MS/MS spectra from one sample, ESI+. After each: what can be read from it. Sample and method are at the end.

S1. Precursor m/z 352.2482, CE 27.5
HIGH (above 40% of base peak):
69.071 [C5H9+]; 79.055 [C6H7+]; 81.070 [C6H9+]; 91.055 [C7H7+]; 93.070 [C7H9+]; 105.070 [C8H9+]; 117.070 [C9H9+]; 119.086 [C9H11+]; 129.070 [C10H9+]; 131.085 [C10H11+]
-> Likely formula C20H30O4 ([M+NH4]+, ion C20H34NO4+).

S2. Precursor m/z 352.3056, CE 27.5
HIGH (above 40% of base peak):
57.071 [C4H9+]; 89.060; 335.279 [C18H39O5+]
MID (10-40%):
71.086 [C5H11+]; 85.102 [C6H13+]; 133.086; 195.123 [C8H19O5+]
LOW (below 10%):
73.066; 107.071; 177.113
-> Likely formula C18H38O5 ([M+NH4]+, ion C18H42NO5+).
Ranked candidates for C18H38O5 [M+NH4]+: 2-[2-[2-(2-decoxyethoxy)ethoxy]ethoxy]ethanol, CCCCCCCCCCOCCOCCOCCOCCO: 0.44; 2-[2-[2-[2-(8-methylnonoxy)ethoxy]ethoxy]ethoxy]ethanol, CC(C)CCCCCCCOCCOCCOCCOCCO: 0.04; not listed: 0.52

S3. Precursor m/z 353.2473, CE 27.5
HIGH (above 40% of base peak):
91.055 [C7H7+]; 93.070 [C7H9+]; 105.070 [C8H9+]; 107.086 [C8H11+]; 119.086 [C9H11+]; 131.085 [C10H11+]; 133.101 [C10H13+]; 143.085 [C11H11+]; 145.101 [C11H13+]; 157.101 [C12H13+]
-> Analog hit: 21,21-O-dihydroophiobolin G | CC(C)=CC=CC(C)C1CCC2(C)CC3C(C)=CC(=O)C3C(CO)=CCC12 | [M+H-H2O]+ | delta +1.9793 | +O -CH2. Ion formula C24H33O2+. Treat the relationship as a lead only.

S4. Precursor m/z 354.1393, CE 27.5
HIGH (above 40% of base peak):
139.039 [C7H7O3+]; 175.060 [C7H11O5+]
MID (10-40%):
69.034 [C4H5O+]; 83.050 [C5H7O+]; 85.029 [C4H5O2+]; 111.044 [C6H7O2+]; 129.055 [C6H9O3+]; 157.049 [C7H9O4+]
LOW (below 10%):
67.055 [C5H7+]; 97.029 [C5H5O2+]
-> Likely formula C13H20O10 ([M+NH4]+, ion C13H24NO10+).

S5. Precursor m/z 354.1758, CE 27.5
HIGH (above 40% of base peak):
113.060 [C6H9O2+]
MID (10-40%):
101.024 [C4H5O3+]; 131.070 [C6H11O3+]; 139.075 [C8H11O2+]; 157.086 [C8H13O3+]
LOW (below 10%):
57.034 [C3H5O+]; 85.029 [C4H5O2+]; 85.065 [C5H9O+]; 95.050 [C6H7O+]; 111.081 [C7H11O+]
-> Likely formula C14H24O9 ([M+NH4]+, ion C14H28NO9+).

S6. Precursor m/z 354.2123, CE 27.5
HIGH (above 40% of base peak):
69.071 [C5H9+]; 85.029 [C4H5O2+]; 121.101 [C9H13+]; 139.112 [C9H15O+]; 157.122 [C9H17O2+]
MID (10-40%):
69.034 [C4H5O+]; 81.070 [C6H9+]; 87.008 [C3H3O3+]; 93.070 [C7H9+]; 127.039 [C6H7O3+]
-> Likely formula C15H28O8 ([M+NH4]+, ion C15H32NO8+).

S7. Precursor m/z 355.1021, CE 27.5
HIGH (above 40% of base peak):
163.039 [C9H7O3+]
MID (10-40%):
117.034 [C8H5O+]; 135.044 [C8H7O2+]; 145.028 [C9H5O2+]
LOW (below 10%):
79.055; 83.050; 89.039 [C7H5+]; 107.049 [C7H7O+]; 113.060; 114.063
-> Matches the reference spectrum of Chlorogenic Acid. Formula C16H18O9, ion [M+H]+, structure O=C(C=Cc1ccc(O)c(O)c1)OC1CC(O)(C(=O)O)CC(O)C1O. Alternative with the same formula: Cryptochlorogenic acid (O=C(C=Cc1ccc(O)c(O)c1)OC1C(O)CC(O)(C(=O)O)CC1O).

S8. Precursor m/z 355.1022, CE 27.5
HIGH (above 40% of base peak):
163.039 [C9H7O3+]
MID (10-40%):
117.034 [C8H5O+]; 135.044 [C8H7O2+]; 145.028 [C9H5O2+]
LOW (below 10%):
79.055; 83.050; 89.039 [C7H5+]; 107.049 [C7H7O+]
-> Neutral formula C16H18O9 ([M+H]+); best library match Chlorogenic Acid, SMILES O=C(C=Cc1ccc(O)c(O)c1)OC1CC(O)(C(=O)O)CC(O)C1O. The spectrum does not separate it from Cryptochlorogenic acid (O=C(C=Cc1ccc(O)c(O)c1)OC1C(O)CC(O)(C(=O)O)CC1O).

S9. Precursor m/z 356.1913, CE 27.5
HIGH (above 40% of base peak):
95.086 [C7H11+]; 131.107 [C7H15O2+]; 137.060 [C8H9O2+]
MID (10-40%):
57.034 [C3H5O+]; 85.029 [C4H5O2+]; 113.096 [C7H13O+]; 177.112 [C8H17O4+]
LOW (below 10%):
69.034 [C4H5O+]; 97.029 [C5H5O2+]; 147.044 [C9H7O2+]
-> Likely formula C14H26O9 ([M+NH4]+, ion C14H30NO9+).

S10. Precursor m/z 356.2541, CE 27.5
HIGH (above 40% of base peak):
70.066 [C4H8N+]
MID (10-40%):
86.097 [C5H12N+]; 183.149 [C10H19N2O+]
LOW (below 10%):
137.023; 146.118 [C7H16NO2+]; 147.044; 211.144 [C11H19N2O2+]; 259.201; 356.253 [precursor]
-> Likely formula C18H33N3O4 ([M+H]+, ion C18H34N3O4+).
Ranked candidates for C18H33N3O4 [M+H]+: CCC(C)C(NC(=O)C1CCCN1)C(=O)NC(CC(C)C)C(=O)OC (in silico): 0.05; COC(=O)C(CC(C)C)NC(=O)C(CC(C)C)NC(=O)C1CCCN1 (in silico): 0.03; CCC(C)C(NC(=O)C1CCCN1)C(=O)NC(C(=O)OC)C(C)CC (in silico): 0.03; not listed: 0.89

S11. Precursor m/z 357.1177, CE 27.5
HIGH (above 40% of base peak):
137.060 [C8H9O2+]
MID (10-40%):
147.044 [C9H7O2+]
LOW (below 10%):
85.029 [C4H5O2+]; 91.055 [C7H7+]; 95.086; 110.060; 119.049 [C8H7O+]; 122.036; 131.107 [C7H15O2+]; 195.113
-> Composition C16H21O9+; not identified further.

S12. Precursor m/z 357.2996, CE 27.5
HIGH (above 40% of base peak):
55.055 [C4H7+]; 57.034 [C3H5O+]; 69.070 [C5H9+]; 75.045 [C3H7O2+]; 357.301 [precursor]
MID (10-40%):
57.071 [C4H9+]; 83.086 [C6H11+]; 97.101 [C7H13+]; 250.893
LOW (below 10%):
71.086 [C5H11+]
-> Composition C21H41O4+; not identified further.

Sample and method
Organism listed for the study: Alsophila spinulosa
Mass spectrometer: Q Exactive
Data set: Reference metabolome of Alsophila spinulosa, several tissues, redundant spectra removed
